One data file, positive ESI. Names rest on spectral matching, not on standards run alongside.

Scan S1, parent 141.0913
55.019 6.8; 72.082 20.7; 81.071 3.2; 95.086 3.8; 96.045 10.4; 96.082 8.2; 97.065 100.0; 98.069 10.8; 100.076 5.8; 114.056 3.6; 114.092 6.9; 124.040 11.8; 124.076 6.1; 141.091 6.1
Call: Composition C8H13O2+; not identified further. Estimated probability 0.99. Elutes at 2.9 min.
Peaks: 141.091 C8H13O2+ precursor | 97.065 C6H9O+ | 55.019 C3H3O+

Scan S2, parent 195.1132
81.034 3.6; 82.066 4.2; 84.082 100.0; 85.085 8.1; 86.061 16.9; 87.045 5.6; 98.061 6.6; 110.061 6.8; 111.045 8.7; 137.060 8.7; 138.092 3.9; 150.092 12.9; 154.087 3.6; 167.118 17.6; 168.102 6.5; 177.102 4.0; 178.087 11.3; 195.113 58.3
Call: Composition C10H15N2O2+; not identified further. Estimated probability 1.00. Elutes at 2.7 min.
Peaks: 195.113 C10H15N2O2+ precursor | 178.087 C10H12NO2+ | 168.102 C9H14NO2+ | 167.118 C9H15N2O+ | 150.092 C9H12NO+ | 137.060 C8H9O2+ | 111.045 C6H7O2+ | 110.061 C6H8NO+ | 98.061 C5H8NO+ | 87.045 C4H7O2+ | 86.061 C4H8NO+ | 84.082 C5H10N+ | 82.066 C5H8N+

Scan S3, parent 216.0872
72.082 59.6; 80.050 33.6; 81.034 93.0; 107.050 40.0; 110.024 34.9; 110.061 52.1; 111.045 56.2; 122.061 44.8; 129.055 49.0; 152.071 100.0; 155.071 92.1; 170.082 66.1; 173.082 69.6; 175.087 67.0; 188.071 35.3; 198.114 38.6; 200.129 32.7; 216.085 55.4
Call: Unassigned. Elutes at 2.6 min.

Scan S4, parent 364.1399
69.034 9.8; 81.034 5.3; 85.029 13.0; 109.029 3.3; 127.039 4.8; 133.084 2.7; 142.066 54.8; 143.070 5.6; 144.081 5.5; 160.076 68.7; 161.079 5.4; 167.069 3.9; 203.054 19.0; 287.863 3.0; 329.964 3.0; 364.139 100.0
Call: Likely formula C18H21NO7 ([M+H]+, ion C18H22NO7+). Estimated probability 0.96. Elutes at 2.9 min.
Peaks: 364.139 C18H22NO7+ precursor | 160.076 C10H10NO+ | 144.081 C10H10N+ | 142.066 C10H8N+ | 127.039 C6H7O3+ | 109.029 C6H5O2+ | 85.029 C4H5O2+ | 81.034 C5H5O+ | 69.034 C4H5O+
Ranked candidates for C18H21NO7 [M+H]+: CC(=O)OCC1OC(OCc2cnc3ccccc3c2)C(O)C(O)C1O (in silico) (8%) | CC(=O)OCC1OC(OCc2ccc3cccnc3c2)C(O)C(O)C1O (in silico) (3%) | something else (89%)

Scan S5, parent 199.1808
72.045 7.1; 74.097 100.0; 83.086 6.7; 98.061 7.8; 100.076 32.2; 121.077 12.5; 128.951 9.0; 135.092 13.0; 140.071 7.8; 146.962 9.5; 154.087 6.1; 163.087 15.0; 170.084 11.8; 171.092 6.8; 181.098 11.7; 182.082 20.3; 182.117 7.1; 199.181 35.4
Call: Likely formula C11H22N2O ([M+H]+, ion C11H23N2O+). Estimated probability 0.94. Elutes at 2.6 min.
Peaks: 199.181 C11H23N2O+ precursor | 100.076 C5H10NO+ | 98.061 C5H8NO+ | 83.086 C6H11+ | 74.097 C4H12N+ | 72.045 C3H6NO+
Ranked candidates for C11H22N2O [M+H]+: 3-cyclohexyl-1,1-diethylurea, CCN(CC)C(=O)NC1CCCCC1 (16%) | 3-(cyclopentylmethyl)-1,1-diethylurea, CCN(CC)C(=O)NCC1CCCC1 (5%) | something else (79%)

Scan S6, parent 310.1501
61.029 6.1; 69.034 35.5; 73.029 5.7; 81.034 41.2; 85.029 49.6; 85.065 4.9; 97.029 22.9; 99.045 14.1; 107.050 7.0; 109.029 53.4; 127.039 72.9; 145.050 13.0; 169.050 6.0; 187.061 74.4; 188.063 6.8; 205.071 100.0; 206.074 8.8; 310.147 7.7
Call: Likely formula C12H20O8 ([M+NH4]+, ion C12H24NO8+). Estimated probability 0.99. Elutes at 2.7 min.
Peaks: 205.071 C8H13O6+ | 169.050 C8H9O4+ | 145.050 C6H9O4+ | 127.039 C6H7O3+ | 109.029 C6H5O2+ | 107.050 C7H7O+ | 99.045 C5H7O2+ | 97.029 C5H5O2+ | 85.065 C5H9O+ | 85.029 C4H5O2+ | 81.034 C5H5O+ | 73.029 C3H5O2+ | 69.034 C4H5O+ | 61.029 C2H5O2+

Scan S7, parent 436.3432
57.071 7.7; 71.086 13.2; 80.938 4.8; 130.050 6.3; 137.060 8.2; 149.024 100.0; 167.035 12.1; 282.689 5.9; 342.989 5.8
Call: Composition C26H46NO4+; not identified further. Estimated probability 0.99. Elutes at 2.9 min.
Peaks: 167.035 C8H7O4+ | 149.024 C8H5O3+ | 137.060 C8H9O2+ | 71.086 C5H11+ | 57.071 C4H9+

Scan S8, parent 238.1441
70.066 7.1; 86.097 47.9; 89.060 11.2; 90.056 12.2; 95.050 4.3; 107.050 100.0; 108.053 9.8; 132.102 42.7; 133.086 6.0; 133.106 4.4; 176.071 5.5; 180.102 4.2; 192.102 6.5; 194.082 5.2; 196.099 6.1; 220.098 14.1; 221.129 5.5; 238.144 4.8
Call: Likely formula C13H19NO3 ([M+H]+, ion C13H20NO3+). Class: Carboxylic acids and derivatives. Estimated probability 0.95. Elutes at 2.7 min.
Peaks: 238.144 C13H20NO3+ precursor | 196.099 C10H14NO3+ | 194.082 C10H12NO3+ | 176.071 C10H10NO2+ | 132.102 C6H14NO2+ | 107.050 C7H7O+ | 95.050 C6H7O+ | 90.056 C3H8NO2+ | 86.097 C5H12N+ | 70.066 C4H8N+

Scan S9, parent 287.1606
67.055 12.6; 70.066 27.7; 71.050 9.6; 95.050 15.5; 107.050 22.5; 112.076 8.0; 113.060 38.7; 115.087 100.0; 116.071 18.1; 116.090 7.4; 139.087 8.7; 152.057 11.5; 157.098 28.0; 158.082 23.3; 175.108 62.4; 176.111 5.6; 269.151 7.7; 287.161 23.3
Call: Likely formula C13H22N2O5 ([M+H]+, ion C13H23N2O5+). Estimated probability 0.95. Elutes at 2.9 min.
Peaks: 287.161 C13H23N2O5+ precursor | 269.151 C13H21N2O4+ | 175.108 C7H15N2O3+ | 158.082 C7H12NO3+ | 157.098 C7H13N2O2+ | 152.057 C4H10NO5+ | 139.087 C7H11N2O+ | 116.071 C5H10NO2+ | 115.087 C5H11N2O+ | 113.060 C6H9O2+ | 112.076 C6H10NO+ | 107.050 C7H7O+ | 95.050 C6H7O+ | 71.050 C4H7O+ | 70.066 C4H8N+ | 67.055 C5H7+
Ranked candidates for C13H22N2O5 [M+H]+: CC(=O)NC(CCCNC(=O)C=C(C)CCO)C(=O)O (in silico) (16%) | CC(=O)CCCC(=O)NCCCC(NC(C)=O)C(=O)O (in silico) (3%) | something else (81%)

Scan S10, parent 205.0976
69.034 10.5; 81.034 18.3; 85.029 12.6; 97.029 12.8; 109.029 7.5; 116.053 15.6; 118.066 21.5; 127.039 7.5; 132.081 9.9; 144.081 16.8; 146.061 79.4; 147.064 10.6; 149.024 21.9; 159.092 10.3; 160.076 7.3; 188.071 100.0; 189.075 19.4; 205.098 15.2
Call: [M+H]+ of C11H12N2O2. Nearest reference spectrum Tryptophan, NC(Cc1c[nH]c2ccccc12)C(=O)O; the fit is partial, so an isomer is as likely. Alternative with the same formula: O=C(O)CNCc1c[nH]c2ccccc12. Elutes at 2.6 min.
Peaks: 205.098 C11H13N2O2+ precursor | 188.071 C11H10NO2+ | 160.076 C10H10NO+ | 159.092 C10H11N2+ | 146.061 C9H8NO+ | 144.081 C10H10N+ | 132.081 C9H10N+ | 118.066 C8H8N+

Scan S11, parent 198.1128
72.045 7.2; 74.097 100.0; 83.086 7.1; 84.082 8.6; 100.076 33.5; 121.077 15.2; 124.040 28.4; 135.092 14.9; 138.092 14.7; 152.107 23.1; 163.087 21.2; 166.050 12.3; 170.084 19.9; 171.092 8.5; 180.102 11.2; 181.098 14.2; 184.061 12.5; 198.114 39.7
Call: Composition C10H16NO3+; not identified further. Estimated probability 0.99. Elutes at 2.7 min.
Peaks: 198.114 C10H16NO3+ precursor | 180.102 C10H14NO2+ | 152.107 C9H14NO+ | 138.092 C8H12NO+ | 124.040 C6H6NO2+ | 100.076 C5H10NO+ | 84.082 C5H10N+ | 83.086 C6H11+ | 74.097 C4H12N+ | 72.045 C3H6NO+

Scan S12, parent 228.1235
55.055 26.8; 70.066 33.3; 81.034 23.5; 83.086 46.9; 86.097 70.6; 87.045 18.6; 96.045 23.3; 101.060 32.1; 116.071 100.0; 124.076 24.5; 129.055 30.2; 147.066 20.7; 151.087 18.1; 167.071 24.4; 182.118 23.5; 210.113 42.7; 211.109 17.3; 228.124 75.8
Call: Likely formula C11H17NO4 ([M+H]+, ion C11H18NO4+). Class: Carboxylic acids and derivatives. Estimated probability 0.82. Elutes at 2.9 min.
Peaks: 228.124 C11H18NO4+ precursor | 210.113 C11H16NO3+ | 167.071 C9H11O3+ | 147.066 C6H11O4+ | 129.055 C6H9O3+ | 124.076 C7H10NO+ | 116.071 C5H10NO2+ | 101.060 C5H9O2+ | 96.045 C5H6NO+ | 87.045 C4H7O2+ | 86.097 C5H12N+ | 83.086 C6H11+ | 81.034 C5H5O+ | 70.066 C4H8N+ | 55.055 C4H7+

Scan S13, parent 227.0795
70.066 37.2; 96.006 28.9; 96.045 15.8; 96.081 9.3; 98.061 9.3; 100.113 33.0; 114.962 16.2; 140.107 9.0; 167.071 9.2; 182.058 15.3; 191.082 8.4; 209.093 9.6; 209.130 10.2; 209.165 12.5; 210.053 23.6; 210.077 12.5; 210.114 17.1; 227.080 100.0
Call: Composition C11H12N2NaO2+; not identified further. This ion alone may not settle the call. Estimated probability 0.97. Elutes at 2.7 min.
Peaks: 227.080 C11H12N2NaO2+ precursor | 210.077 C11H11N2NaO+• | 210.053 C11H9NNaO2+ | 191.082 C10H11N2O2+ | 182.058 C10H9NNaO+ | 167.071 C10H10NNa+• | 98.061 C5H8NO+ | 96.081 C6H10N+ | 96.045 C5H6NO+ | 96.006 C2H3NNaO2+ | 70.066 C4H8N+

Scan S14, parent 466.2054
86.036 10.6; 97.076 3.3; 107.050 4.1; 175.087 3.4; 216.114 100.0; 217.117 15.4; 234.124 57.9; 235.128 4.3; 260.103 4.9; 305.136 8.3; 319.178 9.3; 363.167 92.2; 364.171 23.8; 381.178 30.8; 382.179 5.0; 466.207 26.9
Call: No confident match or formula. Elutes at 2.9 min.

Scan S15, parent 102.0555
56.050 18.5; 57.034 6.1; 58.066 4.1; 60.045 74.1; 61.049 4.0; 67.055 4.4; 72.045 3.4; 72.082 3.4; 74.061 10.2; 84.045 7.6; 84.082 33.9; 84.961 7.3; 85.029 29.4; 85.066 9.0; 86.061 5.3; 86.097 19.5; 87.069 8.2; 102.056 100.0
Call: Composition C4H8NO2+; not identified further. Estimated probability 0.99. Elutes at 2.8 min.
Peaks: 102.056 C4H8NO2+ precursor | 85.029 C4H5O2+ | 84.045 C4H6NO+ | 74.061 C3H8NO+ | 72.045 C3H6NO+ | 60.045 C2H6NO+ | 58.066 C3H8N+ | 57.034 C3H5O+ | 56.050 C3H6N+

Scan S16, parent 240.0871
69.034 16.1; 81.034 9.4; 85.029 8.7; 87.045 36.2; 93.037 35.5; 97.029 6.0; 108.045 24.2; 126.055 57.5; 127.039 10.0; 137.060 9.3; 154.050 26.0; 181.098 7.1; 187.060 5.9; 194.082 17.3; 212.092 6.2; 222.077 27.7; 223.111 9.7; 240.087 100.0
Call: Composition C11H14NO5+; not identified further. Estimated probability 0.99. Elutes at 2.7 min.
Peaks: 240.087 C11H14NO5+ precursor | 222.077 C11H12NO4+ | 194.082 C10H12NO3+ | 154.050 C7H8NO3+ | 137.060 C8H9O2+ | 127.039 C6H7O3+ | 126.055 C6H8NO2+ | 108.045 C6H6NO+ | 97.029 C5H5O2+ | 87.045 C4H7O2+ | 85.029 C4H5O2+ | 81.034 C5H5O+ | 69.034 C4H5O+

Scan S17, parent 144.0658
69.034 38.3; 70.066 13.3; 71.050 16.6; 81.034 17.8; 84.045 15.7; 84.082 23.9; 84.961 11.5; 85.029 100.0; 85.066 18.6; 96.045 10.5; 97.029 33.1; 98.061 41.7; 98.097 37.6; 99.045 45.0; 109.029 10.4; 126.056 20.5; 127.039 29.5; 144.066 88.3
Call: Composition C6H10NO3+; not identified further. Estimated probability 0.99. Elutes at 2.7 min.
Peaks: 144.066 C6H10NO3+ precursor | 127.039 C6H7O3+ | 126.056 C6H8NO2+ | 109.029 C6H5O2+ | 99.045 C5H7O2+ | 98.061 C5H8NO+ | 97.029 C5H5O2+ | 96.045 C5H6NO+ | 85.066 C5H9O+ | 85.029 C4H5O2+ | 84.045 C4H6NO+ | 81.034 C5H5O+ | 71.050 C4H7O+ | 70.066 C4H8N+ | 69.034 C4H5O+

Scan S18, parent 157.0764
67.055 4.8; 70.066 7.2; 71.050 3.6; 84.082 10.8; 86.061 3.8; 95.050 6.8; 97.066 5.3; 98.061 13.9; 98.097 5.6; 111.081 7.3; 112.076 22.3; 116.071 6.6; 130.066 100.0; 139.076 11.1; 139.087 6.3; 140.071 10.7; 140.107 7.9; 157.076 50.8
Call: Likely formula C10H8N2 ([M+H]+, ion C10H9N2+). Estimated probability 0.96. Elutes at 2.9 min.
Peaks: 157.076 C10H9N2+ precursor | 130.066 C9H8N+

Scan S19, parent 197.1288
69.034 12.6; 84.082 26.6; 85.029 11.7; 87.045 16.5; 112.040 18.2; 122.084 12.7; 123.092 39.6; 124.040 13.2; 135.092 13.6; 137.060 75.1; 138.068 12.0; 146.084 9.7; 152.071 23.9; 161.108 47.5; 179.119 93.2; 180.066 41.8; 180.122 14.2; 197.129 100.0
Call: Composition C10H17N2O2+; not identified further. Estimated probability 0.98. Elutes at 2.8 min.
Peaks: 197.129 C10H17N2O2+ precursor | 179.119 C10H15N2O+ | 161.108 C10H13N2+ | 152.071 C8H10NO2+ | 146.084 C9H10N2+• | 138.068 C8H10O2+• | 137.060 C8H9O2+ | 135.092 C8H11N2+ | 124.040 C6H6NO2+ | 123.092 C7H11N2+ | 122.084 C7H10N2+• | 112.040 C5H6NO2+ | 87.045 C4H7O2+ | 85.029 C4H5O2+ | 84.082 C5H10N+ | 69.034 C4H5O+

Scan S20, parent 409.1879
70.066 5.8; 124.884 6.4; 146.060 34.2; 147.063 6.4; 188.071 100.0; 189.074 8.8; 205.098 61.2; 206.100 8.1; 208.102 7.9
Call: Composition C22H25N4O4+; not identified further. Class: Indoles and derivatives. Estimated probability 0.99. Elutes at 2.8 min.
Peaks: 205.098 C11H13N2O2+ | 188.071 C11H10NO2+ | 146.060 C9H8NO+ | 70.066 C4H8N+

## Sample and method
Sample origin: Cyrtopodium glutiniferum
MS platform: Q Exactive Plus
Study design: Extracts of the orchid Cyrtopodium glutiniferum from the Brazilian Atlantic Forest were profiled by LC-MS for bioprospecting of potentially therapeutic compounds. Runs come from two sample groups, each with three samples injected in triplicate.
Preparation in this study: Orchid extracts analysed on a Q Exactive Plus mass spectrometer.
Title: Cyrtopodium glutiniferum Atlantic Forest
